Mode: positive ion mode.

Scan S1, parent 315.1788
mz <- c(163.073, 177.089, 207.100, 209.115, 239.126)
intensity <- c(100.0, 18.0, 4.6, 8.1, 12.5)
ann <- c("C6H7N6+ (C6H16O4 lost)", NA, NA, "C8H13N6O+ (C4H10O3 lost)", "C9H15N6O2+ (C3H8O2 lost)")
Annotation: Ion formula C12H23N6O4+; adduct and structure open. Another ion of the same compound would help confirm this. Confidence 0.96. Retention time: 4.1 min.

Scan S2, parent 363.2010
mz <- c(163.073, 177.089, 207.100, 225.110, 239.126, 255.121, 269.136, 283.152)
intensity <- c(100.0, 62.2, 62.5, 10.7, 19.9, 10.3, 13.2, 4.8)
ann <- c(NA, NA, "C7H15N2O5+ (C6H12N4O lost)", "C7H17N2O6+ (C6H10N4 lost)", "C8H19N2O6+ (C5H8N4 lost)", NA, "C10H17N6O3+ (C3H10O3 lost)", "C11H19N6O3+ (C2H8O3 lost)")
Annotation: C13H27N6O6+; most likely C13H26N6O6 as [M+H]+. No structure assigned. Class: Organonitrogen compounds. Confidence 0.94. Retention time: 4.1 min.
Candidates for C13H26N6O6 [M+H]+, with the chance of each: 0.46 COCN(CO)c1nc(N(CO)COC)nc(N(COC)COC)n1; 0.23 COCN(COC)c1nc(N(CO)CO)nc(N(COC)COC)n1; 0.31 not listed

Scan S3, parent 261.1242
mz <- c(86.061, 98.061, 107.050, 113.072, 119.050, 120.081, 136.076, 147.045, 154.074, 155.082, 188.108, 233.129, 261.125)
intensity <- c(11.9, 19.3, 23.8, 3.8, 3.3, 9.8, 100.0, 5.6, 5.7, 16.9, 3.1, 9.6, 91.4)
ann <- c(NA, "C5H8NO+ (C9H9NO2 lost)", "C7H7O+ (C7H10N2O2 lost)", "C5H9N2O+ (C9H8O2 lost)", "C8H7O+ (C6H10N2O2 lost)", NA, "C8H10NO+ (C6H7NO2 lost)", "C9H7O2+ (C5H10N2O lost)", NA, "C7H11N2O2+ (C7H6O lost)", "C12H14NO+ (C2H3NO2 lost)", "C13H17N2O2+ (CO lost)", "C14H17N2O3+ (precursor)")
Annotation: Level 3: C14H16N2O3 | [M+H]+ | cyclo(tyrosyl-prolyl) or isomer | c1cc(O)ccc1CC1N=C(O)C2CCCN2C1=O. Belongs to Carboxylic acids and derivatives. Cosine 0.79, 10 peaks. Retention time: 4.2 min.

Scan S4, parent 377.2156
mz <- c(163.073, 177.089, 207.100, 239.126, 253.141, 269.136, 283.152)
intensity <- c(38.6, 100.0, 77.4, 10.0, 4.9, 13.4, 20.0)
ann <- c(NA, NA, NA, "C8H19N2O6+ (C6H10N4 lost)", "C9H21N2O6+ (C5H8N4 lost)", NA, "C11H19N6O3+ (C3H10O3 lost)")
Annotation: C14H28N6O6, [M+H]+, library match (level 2). SMILES COCN(CO)c1nc(N(COC)COC)nc(N(COC)COC)n1. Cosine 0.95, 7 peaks. Retention time: 4.2 min.

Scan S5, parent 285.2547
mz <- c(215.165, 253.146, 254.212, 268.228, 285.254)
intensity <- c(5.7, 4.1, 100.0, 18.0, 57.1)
ann <- c(NA, NA, "C15H28NO2+ (CH5N lost)", "C16H30NO2+ (NH3 lost)", "C16H33N2O2+ (precursor)")
Annotation: C16H33N2O2+; most likely C16H32N2O2 as [M+H]+. No structure assigned. Confidence 0.85. Retention time: 4.2 min.

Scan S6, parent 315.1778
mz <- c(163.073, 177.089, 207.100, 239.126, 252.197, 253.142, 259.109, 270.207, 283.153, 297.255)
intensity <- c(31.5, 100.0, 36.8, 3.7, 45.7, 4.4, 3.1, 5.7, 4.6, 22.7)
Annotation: Unknown. Retention time: 4.3 min.

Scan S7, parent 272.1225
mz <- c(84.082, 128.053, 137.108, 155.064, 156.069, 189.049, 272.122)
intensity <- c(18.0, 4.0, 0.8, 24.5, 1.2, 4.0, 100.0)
ann <- c("C5H10N+ (C10H8N2S lost)", "C6H10NS+ (C9H8N2 lost)", NA, "C7H11N2S+ (C8H7N lost)", NA, "C10H9N2S+ (C5H9N lost)", "C15H18N3S+ (precursor)")
Annotation: Ion formula C15H18N3S+; adduct and structure open. Confidence 0.99. Retention time: 4.3 min.

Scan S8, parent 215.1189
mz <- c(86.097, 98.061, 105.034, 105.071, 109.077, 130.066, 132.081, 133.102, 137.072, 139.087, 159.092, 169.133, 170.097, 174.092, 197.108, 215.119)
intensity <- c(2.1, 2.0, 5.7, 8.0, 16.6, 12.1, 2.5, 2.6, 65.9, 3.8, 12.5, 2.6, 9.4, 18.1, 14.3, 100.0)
ann <- c(NA, NA, "C7H5O+ (C6H10N2 lost)", "C8H9+ (C5H6N2O lost)", "C6H9N2+ (C7H6O lost)", "C9H8N+ (C4H7NO lost)", NA, NA, "C7H9N2O+ (C6H6 lost)", "C7H11N2O+ (C6H4 lost)", "C10H11N2+ (C3H4O lost)", NA, "C12H12N+ (CH3NO lost)", "C11H12NO+ (C2H3N lost)", "C13H13N2+ (H2O lost)", "C13H15N2O+ (precursor)")
Annotation: C13H15N2O+; most likely C13H14N2O as [M+H]+. No structure assigned. Confidence 0.90. Retention time: 4.3 min.
Candidates for C13H14N2O [M+H]+, with the chance of each: 0.36 Butrepyrazinone, Cc1nc(Cc2ccccc2)c(=O)[nH]c1C; 0.04 6-benzyl-3,5-dimethyl-1H-pyrazin-2-one, Cc1nc(C)c(=O)[nH]c1Cc1ccccc1; 0.60 not listed

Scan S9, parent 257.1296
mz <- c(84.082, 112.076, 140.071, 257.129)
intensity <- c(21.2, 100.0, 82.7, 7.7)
ann <- c("C5H10N+ (C10H7NO2 lost)", "C6H10NO+ (C9H7NO lost)", "C7H10NO2+ (C8H7N lost)", "C15H17N2O2+ (precursor)")
Annotation: Ion formula C15H17N2O2+; adduct and structure open. Confidence 1.00. Retention time: 4.3 min.

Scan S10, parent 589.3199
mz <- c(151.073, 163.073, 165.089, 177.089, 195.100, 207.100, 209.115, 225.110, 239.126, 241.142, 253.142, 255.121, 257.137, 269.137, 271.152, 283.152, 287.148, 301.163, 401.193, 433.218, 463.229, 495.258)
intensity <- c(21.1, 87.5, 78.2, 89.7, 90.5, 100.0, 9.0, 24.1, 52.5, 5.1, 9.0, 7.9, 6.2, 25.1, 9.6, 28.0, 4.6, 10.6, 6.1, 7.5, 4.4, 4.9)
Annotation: Unknown. Retention time: 4.3 min.

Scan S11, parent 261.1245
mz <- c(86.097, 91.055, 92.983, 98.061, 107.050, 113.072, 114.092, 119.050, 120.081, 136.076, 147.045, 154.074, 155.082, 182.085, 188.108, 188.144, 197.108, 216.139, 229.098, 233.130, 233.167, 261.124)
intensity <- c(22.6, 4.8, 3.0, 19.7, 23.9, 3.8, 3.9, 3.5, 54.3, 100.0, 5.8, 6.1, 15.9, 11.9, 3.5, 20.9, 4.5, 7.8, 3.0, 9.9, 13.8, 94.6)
ann <- c("C5H12N+ (C9H5NO3 lost)", "C7H7+ (C7H10N2O3 lost)", NA, "C5H8NO+ (C9H9NO2 lost)", "C7H7O+ (C7H10N2O2 lost)", NA, NA, NA, "C8H10N+ (C6H7NO3 lost)", "C8H10NO+ (C6H7NO2 lost)", "C9H7O2+ (C5H10N2O lost)", NA, "C7H11N2O2+ (C7H6O lost)", "C12H10N2+•", NA, NA, "C13H13N2+ (CH2O2 + H2O lost)", NA, NA, "C13H17N2O2+ (CO lost)", NA, "C14H17N2O3+ (precursor)")
Annotation: Ion formula C14H17N2O3+; adduct and structure open. Class: Carboxylic acids and derivatives. Confidence 1.00. Retention time: 4.3 min.

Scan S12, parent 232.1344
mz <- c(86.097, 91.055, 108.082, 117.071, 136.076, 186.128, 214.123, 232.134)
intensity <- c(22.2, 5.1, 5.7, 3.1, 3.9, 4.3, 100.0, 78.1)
ann <- c("C5H12N+ (C9H6O2 lost)", "C7H7+ (C7H11NO2 lost)", "C7H10N+ (C7H8O2 lost)", NA, NA, "C13H16N+ (CH2O2 lost)", "C14H16NO+ (H2O lost)", "C14H18NO2+ (precursor)")
Annotation: Ion formula C14H18NO2+; adduct and structure open. Confidence 0.99. Retention time: 4.4 min.

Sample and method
Listed for the study as a whole: Epicoccum, Bacillus
Acquired on: Q Exactive
Preparation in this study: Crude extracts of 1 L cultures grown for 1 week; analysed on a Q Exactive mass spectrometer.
Study design: Crude extracts of fungal and bacterial strains isolated from citrus trees under high citrus greening (HLB) pressure were profiled by LC-MS. All strains inhibited Liberibacter crescens in vitro. The design has no replicated comparison groups.
Material: crude extract of culture
Time: 1 week
Data set: Florida Citrus Strains crude extracts - 02212020
MassIVE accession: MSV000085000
